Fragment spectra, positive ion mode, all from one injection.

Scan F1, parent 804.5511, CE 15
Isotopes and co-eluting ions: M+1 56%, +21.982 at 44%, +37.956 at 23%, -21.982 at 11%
184.074 ... 100 "C5H15NO4P+", 804.554 ... 28 "precursor", 125.001 ... 8 "C2H6O4P+"
86.097 ... 7 "C5H12N+", 185.077 ... 5
Call: PC 38:7, C46H78NO8P, [M+H]+; phosphatidylcholine by its class-specific fragments. Eluted at 12.2 min.

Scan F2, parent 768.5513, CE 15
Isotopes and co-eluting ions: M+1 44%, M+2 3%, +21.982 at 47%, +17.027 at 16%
627.530 ... 100, 628.537 ... 23, 629.535 ... 23
341.306 ... 20 "C21H41O3+", 184.072 ... 15, 628.528 ... 12
627.308 ... 11, 694.455 ... 11, 341.312 ... 9
96.091 ... 8, 109.103 ... 8, 481.948 ... 8
77.039 ... 7 "C6H5+", 506.804 ... 7, 91.054 ... 7 "C7H7+"
585.489 ... 7 "C38H65O4+ (C5H14NO4P lost)", 79.055 ... 6 "C6H7+", 95.087 ... 6
131.088 ... 6, 665.737 ... 6, 753.966 ... 6
768.556 ... 6 "precursor", 629.557 ... 6, 462.683 ... 6
173.129 ... 6, 70.073 ... 5, 202.862 ... 5
135.086 ... 5, 611.452 ... 5, 709.481 ... 5 "C40H70O8P+ (C3H9N lost)"
342.309 ... 5, 709.414 ... 5, 161.137 ... 5
709.518 ... 5 "C41H74O7P+ (C2H5NO lost)", 643.450 ... 5, 490.548 ... 4
Call: The ion is C43H79NO8P+. (p = 0.97). Eluted at 12.1 min.

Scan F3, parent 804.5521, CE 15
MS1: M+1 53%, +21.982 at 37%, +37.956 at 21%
184.074 ... 100 "C5H15NO4P+", 804.546 ... 20, 804.557 ... 10 "precursor"
86.096 ... 9 "C5H12N+", 125.002 ... 4, 185.077 ... 4
Call: [M+H]+ of PC 38:7, C46H78NO8P (rule-based lipid annotation). Eluted at 11.6 min.

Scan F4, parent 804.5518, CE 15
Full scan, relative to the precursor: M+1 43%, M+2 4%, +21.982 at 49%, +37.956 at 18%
184.074 ... 100 "C5H15NO4P+", 804.548 ... 18 "precursor", 125.000 ... 10 "C2H6O4P+"
86.096 ... 9 "C5H12N+", 185.078 ... 5
Call: phosphatidylcholine; PC 38:7; C46H78NO8P; [M+H]+. Only the total of carbons and double bonds is known. Eluted at 11.8 min.

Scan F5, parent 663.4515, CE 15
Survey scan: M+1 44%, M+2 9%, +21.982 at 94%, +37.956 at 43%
495.264 ... 100, 551.328 ... 50 "C34H48O4P+ (C8H16 lost)", 439.203 ... 47 "C26H32O4P+"
607.390 ... 45, 496.267 ... 35, 383.141 ... 33 "C22H24O4P+"
663.456 ... 29 "precursor", 327.078 ... 25 "C18H16O4P+", 552.329 ... 24
608.393 ... 16, 440.210 ... 13 "C26H33O4P+•", 384.143 ... 8
Call: [M+H]+ of Tris(2,4-di-tert-butylphenyl)phosphate (C42H63O4P); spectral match. CC(C)(C)c1ccc(OP(=O)(Oc2ccc(C(C)(C)C)cc2C(C)(C)C)Oc2ccc(C(C)(C)C)cc2C(C)(C)C)c(C(C)(C)C)c1. Eluted at 11.9 min.

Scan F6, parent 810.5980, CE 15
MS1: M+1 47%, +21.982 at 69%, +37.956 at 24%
184.074 ... 100 "C5H15NO4P+", 810.594 ... 25 "precursor", 125.000 ... 10 "C2H6O4P+"
185.079 ... 6, 86.096 ... 5 "C5H12N+"
Call: Lipid: PC 38:4 (C46H84NO8P, [M+H]+). Eluted at 12.1 min.

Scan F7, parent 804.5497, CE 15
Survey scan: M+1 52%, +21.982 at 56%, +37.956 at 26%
184.074 ... 100 "C5H15NO4P+", 804.547 ... 28 "precursor", 86.097 ... 13 "C5H12N+"
185.077 ... 6, 750.251 ... 5
Call: PC 38:7, C46H78NO8P, [M+H]+; phosphatidylcholine by its class-specific fragments. Eluted at 12.0 min.

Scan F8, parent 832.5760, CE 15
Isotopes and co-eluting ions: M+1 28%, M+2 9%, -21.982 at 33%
184.074 ... 100, 832.573 ... 27, 185.077 ... 14
86.097 ... 11 "C5H12N+", 649.513 ... 6, 650.514 ... 4
773.499 ... 4
Call: The ion is C46H84NNaO8P+. Likely class: Glycerophospholipids. This ion alone may not settle the call. (p = 0.92). Eluted at 11.9 min.

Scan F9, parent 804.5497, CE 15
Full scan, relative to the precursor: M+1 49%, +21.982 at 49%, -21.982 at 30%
184.074 ... 100 "C5H15NO4P+", 804.549 ... 11 "precursor", 86.097 ... 8 "C5H12N+"
125.001 ... 6 "C2H6O4P+", 623.512 ... 4, 747.496 ... 3
256.293 ... 3
Call: PC 38:7, C46H78NO8P, [M+H]+; phosphatidylcholine by its class-specific fragments. Only the total of carbons and double bonds is known. Eluted at 11.5 min.

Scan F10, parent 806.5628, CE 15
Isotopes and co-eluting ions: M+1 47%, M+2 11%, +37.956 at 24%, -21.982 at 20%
184.074 ... 100 "C5H15NO4P+", 185.079 ... 13, 806.570 ... 11 "precursor"
86.098 ... 6 "C5H12N+", 564.649 ... 3
Call: Level 3: PC 38:6 | C46H80NO8P | [M+H]+. Sum composition; the individual chains are not resolved. Eluted at 12.3 min.

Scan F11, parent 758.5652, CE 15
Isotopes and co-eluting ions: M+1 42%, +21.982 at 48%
184.074 ... 100 "C5H15NO4P+", 758.574 ... 13 "precursor", 86.096 ... 11 "C5H12N+"
758.558 ... 9, 125.000 ... 6 "C2H6O4P+", 186.080 ... 4
Call: [M+H]+ of PC 34:2, C42H80NO8P (rule-based lipid annotation). Only the total of carbons and double bonds is known. Eluted at 11.4 min.

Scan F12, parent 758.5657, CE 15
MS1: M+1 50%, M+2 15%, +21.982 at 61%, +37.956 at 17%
184.074 ... 100 "C5H15NO4P+", 758.560 ... 14, 125.001 ... 11 "C2H6O4P+"
758.576 ... 8 "precursor", 86.097 ... 8 "C5H12N+", 166.062 ... 4
Call: Level 3: PC 34:2 | C42H80NO8P | [M+H]+. Sum composition; the individual chains are not resolved. Eluted at 11.6 min.

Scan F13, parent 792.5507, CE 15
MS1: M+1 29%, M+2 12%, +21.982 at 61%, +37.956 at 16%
651.531 ... 100, 652.545 ... 38 "C39H75NO4P+ (C6H4O4 lost)", 652.531 ... 22
651.549 ... 19 "C40H76O4P+ (C5H3NO4 lost)", 653.536 ... 16, 184.075 ... 14 "C5H15NO4P+"
652.517 ... 13, 650.513 ... 9, 111.926 ... 7
792.561 ... 6 "precursor", 603.718 ... 5, 540.362 ... 5
609.442 ... 5, 735.539 ... 5, 666.881 ... 5
716.928 ... 5, 653.560 ... 5, 77.040 ... 5 "C6H5+"
728.986 ... 5, 651.408 ... 4, 242.246 ... 4
211.111 ... 4, 201.158 ... 4, 775.780 ... 4
650.499 ... 4, 164.006 ... 3, 86.096 ... 3
130.095 ... 3, 354.274 ... 3, 550.489 ... 3
Call: The ion is C45H79NO8P+. (p = 0.94). Eluted at 11.7 min.

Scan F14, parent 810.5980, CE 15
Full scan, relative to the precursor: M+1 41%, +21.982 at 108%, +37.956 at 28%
184.073 ... 100 "C5H15NO4P+", 810.599 ... 23 "precursor", 86.096 ... 8 "C5H12N+"
185.079 ... 5, 185.075 ... 5, 124.999 ... 4
Call: PC 38:4, C46H84NO8P, [M+H]+; phosphatidylcholine by its class-specific fragments. Eluted at 12.0 min.

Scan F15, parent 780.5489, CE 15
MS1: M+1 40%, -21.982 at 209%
184.074 ... 100, 597.484 ... 40, 780.553 ... 37 "precursor"
721.484 ... 17, 721.471 ... 13, 722.479 ... 13
185.076 ... 11, 449.696 ... 11, 599.510 ... 10
766.345 ... 10, 86.099 ... 10, 146.984 ... 10 "C4H4O4P+"
771.828 ... 10, 655.492 ... 8, 723.493 ... 7 "C39H73NaO8P+ (C3H7N lost)"
598.484 ... 7, 678.071 ... 7, 575.512 ... 6
576.498 ... 6, 577.518 ... 6 "C35H70NaO4+", 384.134 ... 6
575.246 ... 6, 465.237 ... 5, 641.521 ... 5
124.999 ... 5, 409.748 ... 5, 584.313 ... 5
642.901 ... 4, 599.333 ... 4, 320.265 ... 4
466.245 ... 4, 478.335 ... 3, 501.305 ... 3
641.497 ... 3, 595.951 ... 3, 417.915 ... 3
Call: The ion is C42H80NNaO8P+. This ion alone may not settle the call. (p = 0.98). Eluted at 11.5 min.

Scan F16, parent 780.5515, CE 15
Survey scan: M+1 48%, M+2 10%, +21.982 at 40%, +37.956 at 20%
184.073 ... 100 "C5H15NO4P+", 780.550 ... 40 "precursor", 86.097 ... 9 "C5H12N+"
124.999 ... 7, 185.076 ... 5, 125.004 ... 3
Call: PC 36:5, C44H78NO8P, [M+H]+; phosphatidylcholine by its class-specific fragments. Eluted at 12.1 min.

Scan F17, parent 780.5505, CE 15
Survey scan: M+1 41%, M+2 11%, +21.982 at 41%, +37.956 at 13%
184.073 ... 100 "C5H15NO4P+", 780.551 ... 19 "precursor", 86.096 ... 10 "C5H12N+"
125.000 ... 6 "C2H6O4P+", 778.960 ... 4
Call: Fragments are those of a phosphatidylcholine. Mass fits PC 36:5, C44H78NO8P, as [M+H]+. Sum composition; the individual chains are not resolved. Eluted at 12.2 min.

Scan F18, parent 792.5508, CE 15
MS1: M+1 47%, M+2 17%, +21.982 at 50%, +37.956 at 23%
652.535 ... 100, 651.536 ... 96 "C43H71O4+ (C2H8NO4P lost)", 651.521 ... 34
653.541 ... 17, 184.073 ... 14 "C9H12O4+•", 650.518 ... 9 "C42H68NO4+ (C3H11O4P lost)"
201.165 ... 5 "C15H21+", 771.296 ... 5, 357.064 ... 5
625.740 ... 5, 270.340 ... 5, 650.508 ... 5
119.083 ... 4, 675.143 ... 4, 386.276 ... 4
412.444 ... 4, 485.051 ... 4, 748.481 ... 4
792.539 ... 4, 736.467 ... 4, 86.098 ... 4
195.117 ... 4, 611.466 ... 4, 735.453 ... 4
145.102 ... 3, 674.218 ... 3, 755.766 ... 3
617.500 ... 3, 79.055 ... 3, 150.027 ... 3
189.164 ... 3, 757.540 ... 3, 149.132 ... 3
185.076 ... 3
Call: The ion is C45H79NO8P+. (p = 0.97). Eluted at 11.6 min.

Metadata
Mass spectrometer: Waters SYNAPT G2-S
